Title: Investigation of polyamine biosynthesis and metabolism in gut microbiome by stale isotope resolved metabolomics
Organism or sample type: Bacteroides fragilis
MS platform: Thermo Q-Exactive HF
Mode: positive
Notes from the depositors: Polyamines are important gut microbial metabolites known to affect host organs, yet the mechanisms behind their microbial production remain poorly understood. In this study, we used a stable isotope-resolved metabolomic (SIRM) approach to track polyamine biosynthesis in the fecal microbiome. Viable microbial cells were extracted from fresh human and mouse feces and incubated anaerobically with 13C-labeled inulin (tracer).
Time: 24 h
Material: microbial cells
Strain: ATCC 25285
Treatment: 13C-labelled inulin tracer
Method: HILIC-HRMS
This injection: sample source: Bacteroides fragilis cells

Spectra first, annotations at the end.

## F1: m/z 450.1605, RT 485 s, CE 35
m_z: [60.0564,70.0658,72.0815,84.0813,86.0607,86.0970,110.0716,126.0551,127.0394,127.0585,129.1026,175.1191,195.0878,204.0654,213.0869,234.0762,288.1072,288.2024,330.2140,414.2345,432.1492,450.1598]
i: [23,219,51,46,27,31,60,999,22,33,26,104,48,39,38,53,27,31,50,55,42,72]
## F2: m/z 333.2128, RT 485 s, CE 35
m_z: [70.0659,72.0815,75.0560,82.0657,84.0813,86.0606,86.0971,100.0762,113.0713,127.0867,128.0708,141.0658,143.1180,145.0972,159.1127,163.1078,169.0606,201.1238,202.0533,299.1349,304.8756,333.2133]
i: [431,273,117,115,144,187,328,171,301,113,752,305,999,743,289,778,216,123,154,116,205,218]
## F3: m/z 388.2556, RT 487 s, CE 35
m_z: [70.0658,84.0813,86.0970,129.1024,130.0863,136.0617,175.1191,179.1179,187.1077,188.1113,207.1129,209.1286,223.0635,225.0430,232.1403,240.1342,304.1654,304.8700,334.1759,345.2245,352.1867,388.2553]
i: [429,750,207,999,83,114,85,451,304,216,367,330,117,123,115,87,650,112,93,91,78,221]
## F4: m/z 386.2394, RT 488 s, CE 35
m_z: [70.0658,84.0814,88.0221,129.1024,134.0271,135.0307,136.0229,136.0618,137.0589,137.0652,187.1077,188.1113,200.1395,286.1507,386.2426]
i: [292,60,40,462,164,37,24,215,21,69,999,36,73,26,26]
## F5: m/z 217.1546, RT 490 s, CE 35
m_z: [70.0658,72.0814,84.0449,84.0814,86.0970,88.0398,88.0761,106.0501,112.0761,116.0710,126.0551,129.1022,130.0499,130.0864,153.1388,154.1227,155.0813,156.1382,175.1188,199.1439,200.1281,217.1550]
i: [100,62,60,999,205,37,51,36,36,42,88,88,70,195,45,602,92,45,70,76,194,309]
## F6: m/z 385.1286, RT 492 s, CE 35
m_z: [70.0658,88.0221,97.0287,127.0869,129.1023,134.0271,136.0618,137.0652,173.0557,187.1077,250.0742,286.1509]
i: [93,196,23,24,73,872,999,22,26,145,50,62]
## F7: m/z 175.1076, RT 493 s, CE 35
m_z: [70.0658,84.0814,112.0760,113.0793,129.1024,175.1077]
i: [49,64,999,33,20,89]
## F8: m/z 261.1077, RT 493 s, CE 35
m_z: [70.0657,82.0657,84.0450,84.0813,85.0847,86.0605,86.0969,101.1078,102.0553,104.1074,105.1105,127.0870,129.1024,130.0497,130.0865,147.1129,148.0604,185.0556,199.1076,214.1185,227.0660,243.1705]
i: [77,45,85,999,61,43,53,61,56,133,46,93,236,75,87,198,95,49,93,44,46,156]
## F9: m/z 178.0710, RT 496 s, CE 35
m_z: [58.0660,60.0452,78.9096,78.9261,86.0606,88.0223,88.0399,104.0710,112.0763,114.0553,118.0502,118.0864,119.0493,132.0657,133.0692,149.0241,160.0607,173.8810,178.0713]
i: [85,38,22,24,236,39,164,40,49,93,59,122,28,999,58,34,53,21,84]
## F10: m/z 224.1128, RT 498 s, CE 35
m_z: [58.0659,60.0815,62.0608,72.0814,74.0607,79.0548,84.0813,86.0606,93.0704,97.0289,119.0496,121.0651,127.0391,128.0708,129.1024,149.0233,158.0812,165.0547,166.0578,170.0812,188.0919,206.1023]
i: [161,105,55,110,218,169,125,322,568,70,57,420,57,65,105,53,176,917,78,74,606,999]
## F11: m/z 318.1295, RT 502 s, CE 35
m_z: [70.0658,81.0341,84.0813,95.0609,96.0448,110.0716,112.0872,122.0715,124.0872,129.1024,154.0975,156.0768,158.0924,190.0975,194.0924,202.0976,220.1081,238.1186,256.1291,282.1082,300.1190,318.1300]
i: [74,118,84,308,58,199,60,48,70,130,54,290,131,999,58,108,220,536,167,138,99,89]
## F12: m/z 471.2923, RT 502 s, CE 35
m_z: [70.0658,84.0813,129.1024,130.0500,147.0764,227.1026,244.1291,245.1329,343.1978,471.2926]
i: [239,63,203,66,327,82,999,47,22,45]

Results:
F1 (450.1605): Likely formula C18H27NO12 ([M+H]+, ion C18H28NO12+).
Assigned peaks: 70.0658: C4H8N+; 72.0815: C4H10N+; 84.0813: C5H10N+; 126.0551: C6H8NO2+; 195.0878: C7H15O6+; 234.0762: C12H12NO4+; 450.1598: precursor
F2 (333.2128): Likely formula C14H28N4O5 ([M+H]+, ion C14H29N4O5+).
Assigned peaks: 70.0659: C4H8N+; 72.0815: C4H10N+; 75.0560: C2H7N2O+; 82.0657: C5H8N+; 84.0813: C5H10N+; 86.0606: C4H8NO+; 86.0971: C5H12N+; 100.0762: C5H10NO+; 113.0713: C5H9N2O+; 127.0867: C6H11N2O+; 128.0708: C6H10NO2+; 141.0658: C6H9N2O2+; 143.1180: C7H15N2O+; 145.0972: C6H13N2O2+; 159.1127: C7H15N2O2+; 163.1078: C6H15N2O3+; 169.0606: C7H9N2O3+; 201.1238: C9H17N2O3+; 333.2133: precursor
F3 (388.2556): Likely formula C17H33N5O5 ([M+H]+, ion C17H34N5O5+).
Assigned peaks: 70.0658: C4H8N+; 84.0813: C5H10N+; 86.0970: C5H12N+; 129.1024: C6H13N2O+; 130.0863: C6H12NO2+; 175.1191: C6H15N4O2+; 179.1179: C10H15N2O+; 187.1077: C8H15N2O3+; 207.1129: C11H15N2O2+; 209.1286: C11H17N2O2+; 232.1403: C8H18N5O3+; 240.1342: C11H18N3O3+; 388.2553: precursor
F4 (386.2394): Likely formula C17H31N5O5 ([M+H]+, ion C17H32N5O5+). Class: Polypeptides.
Chance of each structure for C17H31N5O5 [M+H]+: CC(NC(=O)C1CCCN1C(=O)C(C)NC(=O)C(N)CCCCN)C(=O)O (in silico): 0.14; CC(N)C(=O)NC(CCCCN)C(=O)N1CCCC1C(=O)NC(C)C(=O)O (in silico): 0.03; none of these: 0.83
Assigned peaks: 70.0658: C4H8N+; 84.0814: C5H10N+; 129.1024: C6H13N2O+; 136.0618: C5H6N5+; 187.1077: C8H15N2O3+; 200.1395: C9H18N3O2+; 386.2426: precursor
F5 (217.1546): Likely formula C10H20N2O3 ([M+H]+, ion C10H21N2O3+). Class: Carboxylic acids and derivatives.
Assigned peaks: 70.0658: C4H8N+; 72.0814: C4H10N+; 84.0449: C4H6NO+; 84.0814: C5H10N+; 86.0970: C5H12N+; 88.0761: C4H10NO+; 116.0710: C5H10NO2+; 129.1022: C6H13N2O+ loss of C4H8O2; 130.0499: C5H8NO3+ loss of C5H13N; 130.0864: C6H12NO2+ loss of C4H9NO; 153.1388: C9H17N2+ loss of CH2O2 + H2O; 154.1227: C9H16NO+ loss of CH5NO2; 155.0813: C7H11N2O2+ loss of C3H10O; 156.1382: C9H18NO+ loss of CH3NO2; 199.1439: C10H19N2O2+ loss of H2O; 200.1281: C10H18NO3+ loss of NH3; 217.1550: precursor
F6 (385.1286): C14H20N6O5S, seen as [M+H]+. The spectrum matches S-adenosylhomocysteine, Nc1ncnc2c1ncn2C1OC(CSCCC(N)C(=O)O)C(O)C1O (MSI level 2). Compound class: 5-deoxyribonucleosides.
Assigned peaks: 88.0221: C3H6NS+; 97.0287: C5H5O2+; 134.0271: C4H8NO2S+; 136.0618: C5H6N5+ protonated adenine; 250.0742: C9H16NO5S+
F7 (175.1076): Likely formula C7H14N2O3 ([M+H]+, ion C7H15N2O3+). Class: Carboxylic acids and derivatives.
Chance of each structure for C7H14N2O3 [M+H]+: N-epsilon-Formyl-L-lysine, NC(CCCCNC=O)C(=O)O: 0.12; none of these: 0.88
Assigned peaks: 70.0658: C4H8N+; 84.0814: C5H10N+ loss of C2H5NO3; 112.0760: C6H10NO+ loss of CH5NO2; 175.1077: precursor
F8 (261.1077): Likely formula C10H16N2O6 ([M+H]+, ion C10H17N2O6+). Class: Carboxylic acids and derivatives.
Assigned peaks: 70.0657: C4H8N+; 82.0657: C5H8N+; 84.0450: C4H6NO+; 84.0813: C5H10N+; 86.0605: C4H8NO+; 86.0969: C5H12N+; 101.1078: C5H13N2+; 102.0553: C4H8NO2+; 104.1074: C5H14NO+; 127.0870: C6H11N2O+; 129.1024: C6H13N2O+; 130.0497: C5H8NO3+; 130.0865: C6H12NO2+; 147.1129: C6H15N2O2+; 148.0604: C5H10NO4+; 185.0556: C7H9N2O4+ loss of C3H8O2; 199.1076: C9H15N2O3+ loss of CH2O3; 227.0660: C9H11N2O5+ loss of CH6O
F9 (178.0710): Likely formula C6H11NO5 ([M+H]+, ion C6H12NO5+). Class: Carboxylic acids and derivatives.
Chance of each structure for C6H11NO5 [M+H]+: 2-(carboxymethylamino)-3-hydroxybutanoic acid, CC(O)C(NCC(=O)O)C(=O)O: 0.35; CNC(CC(O)C(=O)O)C(=O)O (in silico): 0.06; none of these: 0.59
Assigned peaks: 58.0660: C3H8N+; 86.0606: C4H8NO+ loss of C2H4O4; 88.0399: C3H6NO2+ loss of C3H6O3; 114.0553: C5H8NO2+ loss of CH2O2 + H2O; 118.0502: C4H8NO3+ loss of C2H4O2; 132.0657: C5H10NO3+ loss of CH2O2; 160.0607: C6H10NO4+ loss of H2O; 178.0713: precursor
F10 (224.1128): Likely formula C8H17NO6 ([M+H]+, ion C8H18NO6+). Class: Organooxygen compounds.
Assigned peaks: 58.0659: C3H8N+; 60.0815: C3H10N+; 62.0608: C2H8NO+; 72.0814: C4H10N+; 74.0607: C3H8NO+; 79.0548: C6H7+; 84.0813: C5H10N+; 86.0606: C4H8NO+; 93.0704: C7H9+; 97.0289: C5H5O2+; 127.0391: C6H7O3+ loss of C2H11NO3; 128.0708: C6H10NO2+ loss of C2H8O4; 158.0812: C7H12NO3+ loss of CH6O3; 170.0812: C8H12NO3+ loss of 3 H2O; 188.0919: C8H14NO4+ loss of 2 H2O; 206.1023: C8H16NO5+ loss of H2O
F11 (318.1295): Likely formula C12H19N3O7 ([M+H]+, ion C12H20N3O7+). Class: Carboxylic acids and derivatives.
Chance of each structure for C12H19N3O7 [M+H]+: <small>D</small>-Fructose-<small>L</small>-histidine, O=C(O)C(Cc1cnc[nH]1)NCC(=O)C(O)C(O)C(O)CO: 0.20; N-(1-Deoxy-1-fructosyl)histidine, O=C(O)C(Cc1c[nH]cn1)NCC1(O)OC(CO)C(O)C1O: 0.12; O=C(O)C(Cc1cnc[nH]1)NCC1(O)OCC(O)C(O)C1O: 0.05; none of these: 0.63
Assigned peaks: 70.0658: C4H8N+; 81.0341: C5H5O+; 84.0813: C5H10N+; 95.0609: C5H7N2+; 96.0448: C5H6NO+; 110.0716: C5H8N3+; 112.0872: C5H10N3+; 122.0715: C6H8N3+; 124.0872: C6H10N3+; 129.1024: C6H13N2O+; 154.0975: C7H12N3O+; 156.0768: C6H10N3O2+; 158.0924: C6H12N3O2+; 190.0975: C10H12N3O+; 194.0924: C9H12N3O2+; 202.0976: C11H12N3O+; 220.1081: C11H14N3O2+ loss of CH6O5; 238.1186: C11H16N3O3+ loss of CH4O4; 256.1291: C11H18N3O4+ loss of CH2O3; 282.1082: C12H16N3O5+ loss of 2 H2O; 300.1190: C12H18N3O6+ loss of H2O; 318.1300: precursor
F12 (471.2923): The ion is C21H39N6O6+. Class: Carboxylic acids and derivatives.
Assigned peaks: 70.0658: C4H8N+; 84.0813: C5H10N+; 129.1024: C6H13N2O+; 130.0500: C5H8NO3+; 147.0764: C5H11N2O3+; 227.1026: C10H15N2O4+; 244.1291: C10H18N3O4+; 471.2926: precursor
